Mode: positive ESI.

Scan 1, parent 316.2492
strong (>30%): 249.1851 [C16H25O2+ (CH9NO2 lost)]
medium (5-30%): 203.1796 [C15H23+] 221.1902 [C15H25O+ (C2H9NO3 lost)] 231.1748 [C16H23O+ (CH11NO3 lost)] 239.2007 [C15H27O2+ (C2H7NO2 lost)] 267.1956 [C16H27O3+ (CH7NO lost)] 281.2111 [C17H29O3+ (H2O + NH3 lost)] 285.2061 [C16H29O4+ (CH5N lost)] 299.2216 [C17H31O4+ (NH3 lost)]
weak (<5%): 81.0700 95.0858 [C7H11+] 97.1015 106.0866 107.0858 109.1014 121.1013 133.1011 135.1168 137.0961 147.1168 [C11H15+] 151.1118 [C10H15O+] 213.1638
Result: Ion formula C17H34NO4+; adduct and structure open. Retention 568 s.

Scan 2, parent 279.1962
strong (>30%): 247.1694 [C16H23O2+ (CH4O lost)]
medium (5-30%): 145.1012 [C11H13+] 159.1168 [C12H15+] 191.1065 [C12H15O2+ (C5H12O lost)] 201.1636 [C15H21+ (C2H6O3 lost)] 205.1223 [C13H17O2+ (C4H10O lost)] 219.1745 [C15H23O+ (C2H4O2 lost)] 279.1956 [precursor]
weak (<5%): 119.0857 131.0855 163.1116
Result: Ion formula C17H27O3+; adduct and structure open. Retention 569 s.

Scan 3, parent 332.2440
strong (>30%): 269.1749 [C15H25O4+ (C2H9NO lost)]
medium (5-30%): 81.0701 [C6H9+] 91.0544 [C7H7+] 95.0858 [C7H11+] 97.0652 [C6H9O+] 109.1015 [C8H13+] 111.0444 [C6H7O2+] 121.1012 [C9H13+] 123.0807 169.0862 [C9H13O3+] 187.1478 [C14H19+] 195.1743 [C13H23O+] 205.1588 [C14H21O+] 223.1696 [C14H23O2+] 233.1536 [C15H21O2+ (C2H13NO3 lost)] 237.1851 [C15H25O2+ (C2H9NO3 lost)] 240.2689 251.1643 [C15H23O3+ (C2H11NO2 lost)] 283.1908 [C16H27O4+ (CH7NO lost)]
weak (<5%): 93.0701 [C7H9+] 107.0856 [C8H11+] 177.1636 [C13H21+]
Result: Likely formula C17H30O5 ([M+NH4]+, ion C17H34NO5+). Retention 570 s.

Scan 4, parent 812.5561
strong (>30%): 313.2739 [C19H37O3+] 551.5026 [C35H67O4+]
medium (5-30%): 57.0701 [C4H9+] 71.0856 [C5H11+] 81.0700 [C6H9+] 83.0856 [C6H11+] 85.1013 [C6H13+] 95.0858 [C7H11+] 109.1015 [C8H13+] 239.2371 [C16H31O+] 539.2875 [C25H47O10S+]
weak (<5%): 57.0338 67.0543 69.0699 [C5H9+] 97.1015 [C7H13+] 109.0287 123.1170 [C9H15+] 137.1324 191.0006 257.2477 465.2515
Result: Lipid: SQDG 16:0_16:0 (C41H78O12S, [M+NH4]+). Retention 568 s.

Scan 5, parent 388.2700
strong (>30%): 279.1955 [C17H27O3+] 289.1798 [C18H25O3+ (C2H13NO3 lost)] 321.2069 [C19H29O4+ (CH9NO2 lost)]
medium (5-30%): 69.0699 [C5H9+] 81.0700 [C6H9+] 83.0857 [C6H11+] 95.0857 [C7H11+] 97.0651 [C6H9O+] 99.0442 [C5H7O2+] 107.0858 [C8H11+] 109.0651 [C7H9O+] 109.1014 [C8H13+] 121.1011 [C9H13+] 123.0805 123.1168 [C9H15+] 137.0959 [C9H13O+] 169.0863 [C9H13O3+] 247.1696 261.1850 [C17H25O2+] 307.1912 [C18H27O4+ (C2H11NO2 lost)] 339.2187 357.2274 [C19H33O6+ (CH5N lost)]
Result: Likely formula C20H34O6 ([M+NH4]+, ion C20H38NO6+). Retention 565 s.

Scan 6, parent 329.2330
strong (>30%): 67.0543 [C5H7+] 81.0700 [C6H9+] 95.0858 [C7H11+] 109.1015 [C8H13+] 121.1013 [C9H13+] 123.1169 [C9H15+] 135.1168 [C10H15+] 201.1636 [C15H21+] 219.1746 [C15H23O+] 247.1693 [C16H23O2+ (C2H10O3 lost)] 251.2008 [C16H27O2+ (C2H6O3 lost)] 265.1797 [C16H25O3+ (C2H8O2 lost)]
medium (5-30%): 69.0699 [C5H9+] 83.0856 [C6H11+] 93.0701 [C7H9+] 107.0859 [C8H11+] 119.0857 [C9H11+] 133.1012 [C10H13+] 137.0959 [C9H13O+] 145.1013 [C11H13+] 203.1794 [C15H23+] 283.1908 [C16H27O4+ (C2H6O lost)]
Result: Likely formula C18H32O5 ([M+H]+, ion C18H33O5+). Retention 568 s.

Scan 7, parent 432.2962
strong (>30%): 69.0698 [C5H9+] 81.0701 [C6H9+] 83.0857 [C6H11+] 93.0702 [C7H9+] 95.0857 [C7H11+] 97.0652 [C6H9O+] 99.0443 [C5H7O2+] 101.0601 [C5H9O2+] 107.0858 [C8H11+] 109.0651 [C7H9O+] 109.1014 [C8H13+] 111.0444 [C6H7O2+] 111.0806 [C7H11O+] 113.0599 [C6H9O2+] 115.0755 [C6H11O2+] 121.1013 [C9H13+] 123.0805 135.1169 [C10H15+] 153.0911 [C9H13O2+] 167.1069 [C10H15O2+] 169.0859 [C9H13O3+] 351.2183 [C20H31O5+ (C2H11NO2 lost)]
Result: Likely formula C22H38O7 ([M+NH4]+, ion C22H42NO7+). Retention 571 s.

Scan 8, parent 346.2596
strong (>30%): 95.0857 [C7H11+] 201.1635 [C15H21+] 219.1744 [C15H23O+] 251.2005 [C16H27O2+ (C2H9NO3 lost)]
medium (5-30%): 67.0542 [C5H7+] 81.0700 [C6H9+] 109.1014 [C8H13+] 119.0856 [C9H11+] 121.1012 [C9H13+] 123.1169 [C9H15+] 133.1011 [C10H13+] 135.1167 [C10H15+] 137.0959 [C9H13O+] 145.1012 [C11H13+] 203.1794 [C15H23+] 221.1899 [C15H25O+] 237.1849 [C15H25O2+] 247.1693 [C16H23O2+ (C2H13NO3 lost)] 253.2161 [C16H29O2+ (C2H7NO3 lost)] 265.1797 [C16H25O3+ (C2H11NO2 lost)] 283.1904 [C16H27O4+ (C2H9NO lost)] 297.2060 [C17H29O4+ (CH7NO lost)]
Result: Ion formula C18H36NO5+; adduct and structure open. Retention 566 s.

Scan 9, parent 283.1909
strong (>30%): 95.0857 [C7H11+] 111.0443 [C6H7O2+] 195.1741 [C13H23O+ (C3H4O3 lost)] 223.1689 [C14H23O2+ (C2H4O2 lost)] 251.1642 [C15H23O3+ (CH4O lost)] 269.1748 [C15H25O4+ (CH2 lost)]
medium (5-30%): 67.0543 [C5H7+] 81.0700 [C6H9+] 83.0492 [C5H7O+] 93.0701 [C7H9+] 97.0651 [C6H9O+] 107.0858 [C8H11+] 109.1014 [C8H13+] 121.1013 [C9H13+] 123.0805 135.1166 [C10H15+] 163.1480 [C12H19+] 177.1636 [C13H21+] 195.1013 [C11H15O3+ (C5H12O lost)] 205.1587 [C14H21O+ (C2H6O3 lost)] 265.2162 283.1916 [precursor]
Result: Ion formula C16H27O4+; adduct and structure open. Retention 565 s.

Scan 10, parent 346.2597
strong (>30%): 95.0858 [C7H11+] 201.1637 [C15H21+] 219.1746 [C15H23O+] 251.2007 [C16H27O2+ (C2H9NO3 lost)] 265.1798 [C16H25O3+ (C2H11NO2 lost)] 283.1905 [C16H27O4+ (C2H9NO lost)] 297.2065 [C17H29O4+ (CH7NO lost)]
medium (5-30%): 67.0543 [C5H7+] 81.0700 [C6H9+] 99.0808 [C6H11O+] 109.1014 [C8H13+] 111.0808 [C7H11O+] 121.1014 [C9H13+] 123.1169 [C9H15+] 127.0754 [C7H11O2+] 135.1168 [C10H15+] 137.0962 [C9H13O+] 195.1741 [C13H23O+] 203.1794 [C15H23+] 221.1904 [C15H25O+] 237.1850 [C15H25O2+] 247.1694 [C16H23O2+ (C2H13NO3 lost)]
Result: Ion formula C18H36NO5+; adduct and structure open. Retention 572 s.

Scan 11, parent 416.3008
strong (>30%): 69.0700 [C5H9+] 81.0699 [C6H9+] 95.0858 [C7H11+] 97.0651 [C6H9O+] 107.0857 [C8H11+] 109.1014 [C8H13+] 111.0807 [C7H11O+] 113.0599 [C6H9O2+] 121.1012 [C9H13+] 123.0805 123.1168 [C9H15+] 133.1011 [C10H13+] 135.1166 [C10H15+] 289.2163 [C19H29O2+] 303.2324 [C20H31O2+] 331.2268 [C21H31O3+ (CH11NO3 lost)] 335.2215 [C20H31O4+ (C2H11NO2 lost)] 349.2387 [C21H33O4+ (CH9NO2 lost)] 367.2495 [C21H35O5+ (CH7NO lost)]
medium (5-30%): 93.0701 [C7H9+] 99.0444 [C5H7O2+] 321.2435 [C20H33O3+ (C2H9NO3 lost)]
Result: Likely formula C22H38O6 ([M+NH4]+, ion C22H42NO6+). Retention 567 s.

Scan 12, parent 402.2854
strong (>30%): 293.2113 [C18H29O3+] 303.1958 [C19H27O3+ (C2H13NO3 lost)] 321.2065 [C19H29O4+ (C2H11NO2 lost)] 335.2224 [C20H31O4+ (CH9NO2 lost)]
medium (5-30%): 81.0700 [C6H9+] 95.0858 [C7H11+] 97.0651 [C6H9O+] 107.0859 [C8H11+] 109.1014 [C8H13+] 111.0443 [C6H7O2+] 113.0599 [C6H9O2+] 121.1015 [C9H13+] 123.0806 133.1012 [C10H13+] 135.1166 [C10H15+] 137.0959 [C9H13O+] 257.1905 [C18H25O+] 265.2167 [C17H29O2+] 275.2007 [C18H27O2+] 283.2630 [C18H35O2+] 307.2262 [C19H31O3+ (C2H9NO3 lost)] 353.2331 [C20H33O5+ (CH7NO lost)]
Result: Likely formula C21H36O6 ([M+NH4]+, ion C21H40NO6+). Retention 571 s.

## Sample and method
Listed for the study as a whole: environmental samples, Synechococcus
Acquired on: Q Exactive
Study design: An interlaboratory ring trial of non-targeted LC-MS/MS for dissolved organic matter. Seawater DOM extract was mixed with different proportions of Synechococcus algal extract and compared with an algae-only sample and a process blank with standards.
Method: positive mode, Q Exactive, MS2 DDA
Material: marine DOM extract only
Project: DOM LCMS Interlab Ring Trial - Lab 2
MassIVE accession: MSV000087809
